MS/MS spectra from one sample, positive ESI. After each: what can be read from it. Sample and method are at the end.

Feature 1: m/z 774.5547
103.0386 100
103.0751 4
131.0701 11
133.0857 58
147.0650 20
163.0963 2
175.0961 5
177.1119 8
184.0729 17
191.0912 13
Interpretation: C38H80NO14+; most likely C38H76O14 as [M+NH4]+. No structure assigned. Class: Carboxylic acids and derivatives. tR 1214 s.
Annotated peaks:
- 191.0912 C8H15O5+
- 184.0729 C9H12O4+•
- 177.1119 C8H17O4+
- 175.0961 C8H15O4+
- 147.0650 C6H11O4+
- 133.0857 C6H13O3+
- 131.0701 C6H11O3+
- 103.0386 C4H7O3+
Candidates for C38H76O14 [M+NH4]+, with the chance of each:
- CCCCCCCCCCCCCCOCCOCCOCCOCCOCCOCCOCCOCCOCCOCCOCCOCC(=O)O, p=23%
- CCCCCCCCCCOCCOCCOCCOCCOCCOCCOCCOCCOCCOCCOCCOCC(=O)OC(C)(C)C, p=14%
- CCCCCCCCCCCCCCOC(=O)COCCOCCOCCOCCOCCOCCOCCOCCOCCOCCOCCO (in silico), p=5%
- something else, p=58%

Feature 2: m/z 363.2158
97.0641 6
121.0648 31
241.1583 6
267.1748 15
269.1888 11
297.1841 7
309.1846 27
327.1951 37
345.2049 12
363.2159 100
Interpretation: Level 2: Hydrocortisone | C21H30O5 | [M+H]+ | C12CCC(O)(C(=O)CO)C1(C)CC(O)C1C2CCC2=CC(=O)CCC21C. Class: Steroids and steroid derivatives. tR 320 s.
Annotated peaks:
- 363.2159 precursor
- 345.2049 C21H29O4+ (loss of H2O)
- 327.1951 C21H27O3+ (loss of 2 H2O)
- 309.1846 C21H25O2+ (loss of 3 H2O)
- 297.1841 C20H25O2+ (loss of CH6O3)
- 269.1888 C19H25O+ (loss of C2H6O4)
- 267.1748 C19H23O+ (loss of C2H8O4)
- 241.1583 C17H21O+ (loss of C4H10O4)
- 121.0648 C8H9O+
- 97.0641 C6H9O+

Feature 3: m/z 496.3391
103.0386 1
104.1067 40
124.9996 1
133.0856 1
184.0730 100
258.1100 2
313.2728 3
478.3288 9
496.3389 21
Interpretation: lysophosphatidylcholine; LPC 16:0; C24H50NO7P; [M+H]+. tR 1278 s.
Annotated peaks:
- 496.3389 precursor
- 478.3288 C24H49NO6P+ (loss of H2O)
- 184.0730 C5H15NO4P+
- 104.1067 C5H14NO+

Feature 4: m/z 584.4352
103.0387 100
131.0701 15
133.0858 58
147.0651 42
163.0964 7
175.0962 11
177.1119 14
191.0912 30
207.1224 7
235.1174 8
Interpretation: C29H62NO10+; most likely C29H58O10 as [M+NH4]+. No structure assigned. Class: Carboxylic acids and derivatives. tR 1141 s.
Annotated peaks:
- 235.1174 C10H19O6+
- 207.1224 C9H19O5+
- 191.0912 C8H15O5+
- 177.1119 C8H17O4+
- 175.0962 C8H15O4+
- 163.0964 C7H15O4+
- 147.0651 C6H11O4+
- 133.0858 C6H13O3+
- 131.0701 C6H11O3+
- 103.0387 C4H7O3+
Candidates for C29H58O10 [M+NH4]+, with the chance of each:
- CCCCCCCCCCCCCOCCOCCOCCOCCOCCOCCOCCOCC(=O)O, p=12%
- something else, p=88%

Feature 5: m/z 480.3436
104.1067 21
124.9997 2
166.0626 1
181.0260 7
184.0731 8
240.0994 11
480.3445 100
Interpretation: Composition C24H51NO6P+; not identified further. Class: Glycerophospholipids. tR 1313 s.
Annotated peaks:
- 480.3445 precursor
- 240.0994 C8H19NO5P+
- 184.0731 C5H15NO4P+
- 181.0260 C5H10O5P+
- 124.9997 C2H6O4P+
- 104.1067 C5H14NO+

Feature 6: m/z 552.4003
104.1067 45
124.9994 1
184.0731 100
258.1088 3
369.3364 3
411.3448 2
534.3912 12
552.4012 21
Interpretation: [M+H]+ of LPC 20:0, C28H58NO7P (rule-based lipid annotation). tR 1786 s.
Annotated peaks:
- 552.4012 precursor
- 534.3912 C28H57NO6P+ (loss of H2O)
- 184.0731 C5H15NO4P+
- 104.1067 C5H14NO+

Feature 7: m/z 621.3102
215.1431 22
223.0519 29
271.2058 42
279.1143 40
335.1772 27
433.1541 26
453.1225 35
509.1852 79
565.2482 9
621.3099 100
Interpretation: C33H51O7P2+; most likely C33H50O7P2 as [M+H]+. No structure assigned. Class: Benzene and substituted derivatives. tR 2187 s.
Annotated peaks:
- 621.3099 precursor
- 565.2482 C29H43O7P2+ (loss of C4H8)
- 509.1852 C25H35O7P2+ (loss of C8H16)
- 453.1225 C21H27O7P2+ (loss of C12H24)
- 433.1541 C19H31O7P2+ (loss of C14H20)
- 279.1143 C15H20O3P+
- 271.2058 C19H27O+
- 223.0519 C11H12O3P+
- 215.1431 C15H19O+
Candidates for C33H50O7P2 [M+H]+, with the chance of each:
- CC(C)(C)c1ccc(OP2OCC3(CO2)COP(=O)(Oc2ccc(C(C)(C)C)cc2C(C)(C)C)OC3)c(C(C)(C)C)c1, p=30%
- CC(C)(C)c1ccc(OP2(=O)OCC3(CO2)COP(=O)(c2ccc(C(C)(C)C)cc2C(C)(C)C)OC3)c(C(C)(C)C)c1 (in silico), p=4%
- something else, p=66%

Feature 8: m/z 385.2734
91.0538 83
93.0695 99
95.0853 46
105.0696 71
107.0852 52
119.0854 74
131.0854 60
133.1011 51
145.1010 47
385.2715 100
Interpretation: Composition C25H37O3+; not identified further. tR 2142 s.
Annotated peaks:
- 385.2715 precursor
- 145.1010 C11H13+
- 133.1011 C10H13+
- 131.0854 C10H11+
- 119.0854 C9H11+
- 107.0852 C8H11+
- 105.0696 C8H9+
- 95.0853 C7H11+
- 93.0695 C7H9+
- 91.0538 C7H7+

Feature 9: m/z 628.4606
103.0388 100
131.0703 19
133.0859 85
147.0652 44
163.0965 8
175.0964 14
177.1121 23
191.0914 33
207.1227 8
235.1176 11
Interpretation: C31H66NO11+; most likely C31H62O11 as [M+NH4]+. No structure assigned. Class: Carboxylic acids and derivatives. tR 1123 s.
Annotated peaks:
- 235.1176 C10H19O6+
- 207.1227 C9H19O5+
- 191.0914 C8H15O5+
- 177.1121 C8H17O4+
- 175.0964 C8H15O4+
- 163.0965 C7H15O4+
- 147.0652 C6H11O4+
- 133.0859 C6H13O3+
- 131.0703 C6H11O3+
- 103.0388 C4H7O3+
Candidates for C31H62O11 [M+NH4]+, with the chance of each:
- CCCCCCCCCCCCCOCCOCCOCCOCCOCCOCCOCCOCCOCC(=O)O, p=11%
- something else, p=89%

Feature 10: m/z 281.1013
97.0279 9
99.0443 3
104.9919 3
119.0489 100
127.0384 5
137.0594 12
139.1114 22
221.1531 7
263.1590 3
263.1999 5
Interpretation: Composition C14H17O6+; not identified further. tR 449 s.
Annotated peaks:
- 137.0594 C8H9O2+ (loss of C6H8O4)
- 127.0384 C6H7O3+ (loss of C8H10O3)
- 119.0489 C8H7O+ (loss of C6H10O5)
- 97.0279 C5H5O2+ (loss of C9H12O4)

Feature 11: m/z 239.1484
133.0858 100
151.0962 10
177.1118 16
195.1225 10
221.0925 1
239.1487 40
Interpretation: pentaethylene glycol, OCCOCCOCCOCCOCCO or a close isomer (C10H22O6, [M+H]+). Class: Organooxygen compounds. tR 1246 s.
Annotated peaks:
- 239.1487 precursor
- 195.1225 C8H19O5+ (loss of C2H4O)
- 177.1118 C8H17O4+ (loss of C2H6O2)
- 151.0962 C6H15O4+ (loss of C4H8O2)
- 133.0858 C6H13O3+ (loss of C4H10O3)
Candidates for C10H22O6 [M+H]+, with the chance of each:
- pentaethylene glycol, OCCOCCOCCOCCOCCO, p=47%
- something else, p=53%

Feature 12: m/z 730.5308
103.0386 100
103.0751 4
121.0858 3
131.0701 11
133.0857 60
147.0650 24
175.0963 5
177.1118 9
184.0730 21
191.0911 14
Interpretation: C36H76NO13+; most likely C36H72O13 as [M+NH4]+. No structure assigned. Class: Carboxylic acids and derivatives. tR 1223 s.
Annotated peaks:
- 191.0911 C8H15O5+
- 184.0730 C9H12O4+•
- 177.1118 C8H17O4+
- 175.0963 C8H15O4+
- 147.0650 C6H11O4+
- 133.0857 C6H13O3+
- 131.0701 C6H11O3+
- 103.0751 C5H11O2+
- 103.0386 C4H7O3+
Candidates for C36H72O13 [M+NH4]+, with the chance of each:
- CCCCCCCCCCCCCCOCCOCCOCCOCCOCCOCCOCCOCCOCCOCCOCC(=O)O, p=21%
- CCCCCCCCCCOCCOCCOCCOCCOCCOCCOCCOCCOCCOCCOCC(=O)OC(C)(C)C, p=16%
- CCCCCCCCCCCCCCOC(=O)COCCOCCOCCOCCOCCOCCOCCOCCOCCOCCO (in silico), p=3%
- something else, p=60%

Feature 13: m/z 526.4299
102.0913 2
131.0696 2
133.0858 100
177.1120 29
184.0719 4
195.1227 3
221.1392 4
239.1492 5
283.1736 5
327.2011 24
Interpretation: C27H60NO8+; most likely C27H56O8 as [M+NH4]+. No structure assigned. tR 1256 s.
Annotated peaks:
- 327.2011 C14H31O8+ (loss of C13H29N)
- 283.1736 C12H27O7+
- 239.1492 C10H23O6+
Candidates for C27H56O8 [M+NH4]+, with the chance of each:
- CCCCCCCCCCCCCOCCOCCOCCOCCOCCOCCOCCO, p=17%
- CCCCCCCCCCCC(C)OCCOCCOCCOCCOCCOCCOCCO (in silico), p=9%
- something else, p=74%

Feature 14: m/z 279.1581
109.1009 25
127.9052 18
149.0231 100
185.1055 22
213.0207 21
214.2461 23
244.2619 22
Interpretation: C16H23O4+; most likely C16H22O4 as [M+H]+. No structure assigned. Class: Benzene and substituted derivatives. tR 1777 s.
Annotated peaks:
- 149.0231 C8H5O3+ (loss of C8H18O)
- 109.1009 C8H13+ (loss of C8H10O4)
Candidates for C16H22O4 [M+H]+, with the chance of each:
- Dibutyl phthalate, CCCCOC(=O)c1ccccc1C(=O)OCCCC, p=30%
- something else, p=70%

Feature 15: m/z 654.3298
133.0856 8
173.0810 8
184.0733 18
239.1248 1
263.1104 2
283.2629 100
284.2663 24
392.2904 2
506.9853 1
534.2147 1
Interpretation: Level 4: C35H40FN9O3 | [M+H]+. tR 1425 s.
Annotated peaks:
- 173.0810 C9H9N4+

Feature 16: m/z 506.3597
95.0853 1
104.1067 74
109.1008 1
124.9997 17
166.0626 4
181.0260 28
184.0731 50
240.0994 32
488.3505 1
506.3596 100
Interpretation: Lipid LPC O-18:2 (C26H52NO6P, [M+H]+); chains and positions are not fixed. tR 1319 s.
Annotated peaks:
- 506.3596 precursor
- 240.0994 C8H19NO5P+
- 184.0731 C5H15NO4P+
- 181.0260 C5H10O5P+
- 166.0626 C5H13NO3P+
- 124.9997 C2H6O4P+
- 104.1067 C5H14NO+

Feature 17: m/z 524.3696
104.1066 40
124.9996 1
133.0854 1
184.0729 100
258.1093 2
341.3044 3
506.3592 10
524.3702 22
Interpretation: lysophosphatidylcholine; LPC 18:0; C26H54NO7P; [M+H]+. tR 1567 s.
Annotated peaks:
- 524.3702 precursor
- 506.3592 C26H53NO6P+ (loss of H2O)
- 184.0729 C5H15NO4P+
- 104.1066 C5H14NO+

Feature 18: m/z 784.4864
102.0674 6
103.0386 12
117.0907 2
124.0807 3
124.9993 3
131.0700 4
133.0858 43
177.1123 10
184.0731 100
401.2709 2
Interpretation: Precursor ion composition C45H71NO8P+; no structure assigned. tR 790 s.
Annotated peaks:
- 184.0731 C5H15NO4P+
- 131.0700 C6H11O3+
- 103.0386 C4H7O3+

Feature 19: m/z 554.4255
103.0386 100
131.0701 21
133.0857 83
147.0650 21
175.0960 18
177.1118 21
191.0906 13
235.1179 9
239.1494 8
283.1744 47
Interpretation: C28H60NO9+; most likely C28H56O9 as [M+NH4]+. No structure assigned. tR 1329 s.
Annotated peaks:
- 283.1744 C12H27O7+
- 239.1494 C10H23O6+
- 235.1179 C10H19O6+
- 191.0906 C8H15O5+
- 177.1118 C8H17O4+
- 175.0960 C8H15O4+
- 147.0650 C6H11O4+
- 133.0857 C6H13O3+
- 131.0701 C6H11O3+
- 103.0386 C4H7O3+

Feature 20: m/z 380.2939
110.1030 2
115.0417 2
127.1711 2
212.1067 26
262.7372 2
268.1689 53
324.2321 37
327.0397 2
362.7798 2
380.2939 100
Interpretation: C26H38NO+; most likely C26H37NO as [M+H]+. No structure assigned. tR 1627 s.
Annotated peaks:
- 380.2939 precursor
- 324.2321 C22H30NO+ (loss of C4H8)
- 268.1689 C18H22NO+ (loss of C8H16)
- 212.1067 C14H14NO+ (loss of C12H24)
Candidates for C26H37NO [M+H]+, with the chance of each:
- 2-phenyl-N-(2,4,6-tritert-butylphenyl)acetamide, CC(C)(C)c1cc(C(C)(C)C)c(NC(=O)Cc2ccccc2)c(C(C)(C)C)c1, p=22%
- Cc1ccc(C(=O)Nc2c(C(C)(C)C)cc(C(C)(C)C)cc2C(C)(C)C)cc1 (in silico), p=4%
- something else, p=74%

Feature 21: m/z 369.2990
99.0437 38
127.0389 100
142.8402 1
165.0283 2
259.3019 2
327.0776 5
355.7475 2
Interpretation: C22H41O4+; most likely C22H40O4 as [M+H]+. No structure assigned. Class: Fatty Acyls. tR 2003 s.
Annotated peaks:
- 127.0389 C6H7O3+
- 99.0437 C5H7O2+
Candidates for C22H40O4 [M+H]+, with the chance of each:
- dioctyl hex-3-enedioate, CCCCCCCCOC(=O)CC=CCC(=O)OCCCCCCCC, p=10%
- dioctyl (Z)-2,3-dimethylbut-2-enedioate, CCCCCCCCOC(=O)C(C)=C(C)C(=O)OCCCCCCCC, p=6%
- bis(2-ethylhexyl) 2-methylidenepentanedioate, C=C(CCC(=O)OCC(CC)CCCC)C(=O)OCC(CC)CCCC, p=3%
- something else, p=81%

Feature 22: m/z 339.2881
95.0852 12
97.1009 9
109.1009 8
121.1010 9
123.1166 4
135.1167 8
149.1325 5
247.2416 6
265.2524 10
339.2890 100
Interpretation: Composition C21H39O3+; not identified further. tR 1495 s.
Annotated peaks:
- 339.2890 precursor
- 265.2524 C18H33O+ (loss of C3H6O2)
- 247.2416 C18H31+ (loss of C3H8O3)
- 149.1325 C11H17+ (loss of C10H22O3)
- 135.1167 C10H15+
- 123.1166 C9H15+
- 121.1010 C9H13+
- 109.1009 C8H13+
- 97.1009 C7H13+
- 95.0852 C7H11+

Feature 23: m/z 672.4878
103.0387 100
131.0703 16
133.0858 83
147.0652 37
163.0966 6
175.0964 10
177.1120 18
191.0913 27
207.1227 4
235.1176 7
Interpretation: C33H70NO12+; most likely C33H66O12 as [M+NH4]+. No structure assigned. Class: Carboxylic acids and derivatives. tR 1111 s.
Annotated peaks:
- 235.1176 C10H19O6+
- 207.1227 C9H19O5+
- 191.0913 C8H15O5+
- 177.1120 C8H17O4+
- 175.0964 C8H15O4+
- 163.0966 C7H15O4+
- 147.0652 C6H11O4+
- 133.0858 C6H13O3+
- 131.0703 C6H11O3+
- 103.0387 C4H7O3+
Candidates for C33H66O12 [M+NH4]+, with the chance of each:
- CCCCCCCCCCCCCOCCOCCOCCOCCOCCOCCOCCOCCOCCOCC(=O)O, p=20%
- CCCCCCCCCCCCCOC(=O)COCCOCCOCCOCCOCCOCCOCCOCCOCCO (in silico), p=4%
- something else, p=76%

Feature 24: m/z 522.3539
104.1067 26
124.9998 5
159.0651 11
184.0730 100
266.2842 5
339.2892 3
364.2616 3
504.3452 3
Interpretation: Lipid: LPC 18:1 (C26H52NO7P, [M+H]+). tR 1284 s.
Annotated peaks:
- 266.2842 C18H36N+
- 184.0730 C5H15NO4P+
- 159.0651 C7H11O4+
- 124.9998 C2H6O4P+
- 104.1067 C5H14NO+

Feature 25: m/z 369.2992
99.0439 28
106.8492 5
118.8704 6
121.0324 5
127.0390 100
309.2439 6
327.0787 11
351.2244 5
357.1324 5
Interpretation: C22H41O4+; most likely C22H40O4 as [M+H]+. No structure assigned. tR 1943 s.
Annotated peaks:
- 309.2439 C19H33O3+ (loss of C3H8O)
- 127.0390 C6H7O3+
- 99.0439 C5H7O2+
Candidates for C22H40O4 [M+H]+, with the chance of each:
- dioctyl hex-3-enedioate, CCCCCCCCOC(=O)CC=CCC(=O)OCCCCCCCC, p=10%
- dioctyl (Z)-2,3-dimethylbut-2-enedioate, CCCCCCCCOC(=O)C(C)=C(C)C(=O)OCCCCCCCC, p=6%
- bis(2-ethylhexyl) 2-methylidenepentanedioate, C=C(CCC(=O)OCC(CC)CCCC)C(=O)OCC(CC)CCCC, p=3%
- something else, p=81%

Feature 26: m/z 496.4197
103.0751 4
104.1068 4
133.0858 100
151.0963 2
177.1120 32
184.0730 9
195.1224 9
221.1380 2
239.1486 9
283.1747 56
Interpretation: C26H58NO7+; most likely C26H54O7 as [M+NH4]+. No structure assigned. Class: Organooxygen compounds. tR 1348 s.
Annotated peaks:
- 283.1747 C12H27O7+
- 239.1486 C10H23O6+
- 195.1224 C8H19O5+
- 103.0751 C5H11O2+
Candidates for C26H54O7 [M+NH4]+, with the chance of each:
- 3,6,9,12,15,18-Hexaoxadotriacontan-1-ol, CCCCCCCCCCCCCCOCCOCCOCCOCCOCCOCCO, p=43%
- CCCCCCCCCCCCC(C)OCCOCCOCCOCCOCCOCCO (in silico), p=7%
- something else, p=50%

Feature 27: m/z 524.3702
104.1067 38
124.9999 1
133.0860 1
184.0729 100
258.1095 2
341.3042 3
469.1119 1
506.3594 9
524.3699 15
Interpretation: Fragments are those of a lysophosphatidylcholine. Mass fits LPC 18:0, C26H54NO7P, as [M+H]+. tR 1632 s.
Annotated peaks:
- 524.3699 precursor
- 506.3594 C26H53NO6P+ (loss of H2O)
- 184.0729 C5H15NO4P+
- 104.1067 C5H14NO+

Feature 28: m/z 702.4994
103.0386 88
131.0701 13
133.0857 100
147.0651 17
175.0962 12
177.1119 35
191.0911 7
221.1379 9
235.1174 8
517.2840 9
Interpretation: C34H72NO13+; most likely C34H68O13 as [M+NH4]+. No structure assigned. Class: Carboxylic acids and derivatives. tR 568 s.
Annotated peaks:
- 517.2840 C22H45O13+ (loss of C12H27N)
- 235.1174 C10H19O6+
- 221.1379 C10H21O5+
- 191.0911 C8H15O5+
- 177.1119 C8H17O4+
- 175.0962 C8H15O4+
- 147.0651 C6H11O4+
- 133.0857 C6H13O3+
- 131.0701 C6H11O3+
- 103.0386 C4H7O3+
Candidates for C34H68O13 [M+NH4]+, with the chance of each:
- CCCCCCCCOCCOCCOCCOCCOCCOCCOCCOCCOCCOCCOCC(=O)OC(C)(C)C, p=19%
- CCCCCCCCCCCCOCCOCCOCCOCCOCCOCCOCCOCCOCCOCCOCC(=O)O, p=10%
- CCCCCCCCCCCCOC(=O)COCCOCCOCCOCCOCCOCCOCCOCCOCCOCCO (in silico), p=3%
- something else, p=68%

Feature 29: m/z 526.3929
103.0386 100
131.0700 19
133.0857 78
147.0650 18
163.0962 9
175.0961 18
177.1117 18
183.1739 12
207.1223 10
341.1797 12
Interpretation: C26H56NO9+; most likely C26H52O9 as [M+NH4]+. No structure assigned. Class: Carboxylic acids and derivatives. tR 547 s.
Annotated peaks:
- 341.1797 C14H29O9+ (loss of C12H27N)
- 207.1223 C9H19O5+
- 183.1739 C12H23O+
- 177.1117 C8H17O4+
- 175.0961 C8H15O4+
- 163.0962 C7H15O4+
- 147.0650 C6H11O4+
- 133.0857 C6H13O3+
- 131.0700 C6H11O3+
- 103.0386 C4H7O3+

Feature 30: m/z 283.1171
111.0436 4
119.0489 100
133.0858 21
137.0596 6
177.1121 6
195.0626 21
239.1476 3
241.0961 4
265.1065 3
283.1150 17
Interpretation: C14H19O6+; most likely C14H18O6 as [M+H]+. No structure assigned. tR 301 s.
Annotated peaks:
- 283.1150 precursor
- 137.0596 C8H9O2+ (loss of C6H10O4)
- 133.0858 C6H13O3+ (loss of C8H6O3)
- 119.0489 C8H7O+ (loss of C6H12O5)

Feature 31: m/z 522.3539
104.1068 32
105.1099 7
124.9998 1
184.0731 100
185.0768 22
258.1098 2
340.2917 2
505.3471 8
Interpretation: lysophosphatidylcholine; LPC 18:1; C26H52NO7P; [M+H]+. tR 1203 s.
Annotated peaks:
- 184.0731 C5H15NO4P+
- 104.1068 C5H14NO+

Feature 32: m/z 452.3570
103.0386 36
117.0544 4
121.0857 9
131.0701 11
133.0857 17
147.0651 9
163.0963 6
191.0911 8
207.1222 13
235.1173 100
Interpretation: C23H50NO7+; most likely C23H46O7 as [M+NH4]+. No structure assigned. tR 1209 s.
Annotated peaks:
- 235.1173 C10H19O6+
- 207.1222 C9H19O5+
- 191.0911 C8H15O5+
- 163.0963 C7H15O4+
- 147.0651 C6H11O4+
- 133.0857 C6H13O3+
- 131.0701 C6H11O3+
- 121.0857 C5H13O3+
- 117.0544 C5H9O3+
- 103.0386 C4H7O3+
Candidates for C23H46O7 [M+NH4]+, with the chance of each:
- CCCCCCCCCCCCCOC(=O)COCCOCCOCCOCCO, p=10%
- CCCCCCCCCCCCCOCCOCCOCCOCCOCC(=O)O, p=3%
- something else, p=87%

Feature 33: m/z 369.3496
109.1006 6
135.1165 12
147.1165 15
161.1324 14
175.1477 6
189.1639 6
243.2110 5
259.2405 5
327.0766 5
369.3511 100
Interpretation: Composition C27H45+; not identified further. Class: Steroids and steroid derivatives. tR 3 s.
Annotated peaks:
- 369.3511 precursor
- 259.2405 C19H31+ (loss of C8H14)
- 243.2110 C18H27+ (loss of C9H18)
- 189.1639 C14H21+ (loss of C13H24)
- 175.1477 C13H19+ (loss of C14H26)
- 161.1324 C12H17+
- 147.1165 C11H15+
- 135.1165 C10H15+
- 109.1006 C8H13+

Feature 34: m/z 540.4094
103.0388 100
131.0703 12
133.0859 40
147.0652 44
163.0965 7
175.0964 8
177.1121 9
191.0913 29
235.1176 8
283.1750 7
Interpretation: C27H58NO9+; most likely C27H54O9 as [M+NH4]+. No structure assigned. Class: Carboxylic acids and derivatives. tR 1163 s.
Annotated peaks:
- 283.1750 C12H27O7+
- 235.1176 C10H19O6+
- 191.0913 C8H15O5+
- 177.1121 C8H17O4+
- 175.0964 C8H15O4+
- 163.0965 C7H15O4+
- 147.0652 C6H11O4+
- 133.0859 C6H13O3+
- 131.0703 C6H11O3+
- 103.0388 C4H7O3+

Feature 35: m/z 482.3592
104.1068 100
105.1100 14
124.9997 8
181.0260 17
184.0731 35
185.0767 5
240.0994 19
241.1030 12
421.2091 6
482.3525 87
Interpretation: LPC O-16:0, C24H52NO6P, [M+H]+ (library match). Compound class: ether lysophosphatidylcholine. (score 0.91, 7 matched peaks). tR 1290 s.
Annotated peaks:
- 240.0994 C8H19NO5P+
- 184.0731 C5H15NO4P+
- 181.0260 C5H10O5P+
- 124.9997 C2H6O4P+
- 104.1068 C5H14NO+

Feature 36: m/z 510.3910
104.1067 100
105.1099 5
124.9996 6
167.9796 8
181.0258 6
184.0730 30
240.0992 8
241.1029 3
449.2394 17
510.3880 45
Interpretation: Lipid LPC O-18:0 (C26H56NO6P, [M+H]+), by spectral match. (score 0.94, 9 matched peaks). tR 1606 s.
Annotated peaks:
- 510.3880 precursor
- 240.0992 C8H19NO5P+
- 184.0730 C5H15NO4P+
- 181.0258 C5H10O5P+
- 124.9996 C2H6O4P+
- 104.1067 C5H14NO+

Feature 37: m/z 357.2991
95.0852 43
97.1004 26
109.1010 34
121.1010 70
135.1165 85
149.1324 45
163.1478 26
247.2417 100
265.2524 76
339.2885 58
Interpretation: MG 18:1, C21H40O4, [M+H]+ (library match). Class: monoacylglycerol. tR 1494 s.
Annotated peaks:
- 339.2885 C21H39O3+ (loss of H2O)
- 265.2524 C18H33O+ (loss of C3H8O3)
- 247.2417 C18H31+ (loss of C3H10O4)
- 163.1478 C12H19+ (loss of C9H22O4)
- 149.1324 C11H17+
- 135.1165 C10H15+
- 121.1010 C9H13+
- 109.1010 C8H13+
- 97.1004 C7H13+
- 95.0852 C7H11+

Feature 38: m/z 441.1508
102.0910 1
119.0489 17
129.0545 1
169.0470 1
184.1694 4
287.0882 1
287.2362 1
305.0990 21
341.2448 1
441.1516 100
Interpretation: C22H26NaO8+; most likely C22H26O8 as [M+Na]+. No structure assigned. Class: Benzene and substituted derivatives. tR 352 s.
Annotated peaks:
- 441.1516 precursor
- 305.0990 C14H18NaO6+ (loss of C8H8O2)
- 287.0882 C14H16NaO5+ (loss of C8H10O3)
- 169.0470 C6H10NaO4+
- 119.0489 C8H7O+

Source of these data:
Source: Papio anubis
Acquired on: LTQ Orbitrap Velos (Thermo Scientific)
Preparation in this study: Lipid extraction from fetal left ventricle tissue; nanoACQUITY UPLC HSS T3 reverse-phase column, positive ESI, LTQ Orbitrap Velos, m/z 200-2000.
Material: fetal cardiac tissue
Dataset: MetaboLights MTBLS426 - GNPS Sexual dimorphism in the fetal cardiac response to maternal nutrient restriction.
Keywords: Papio anubis
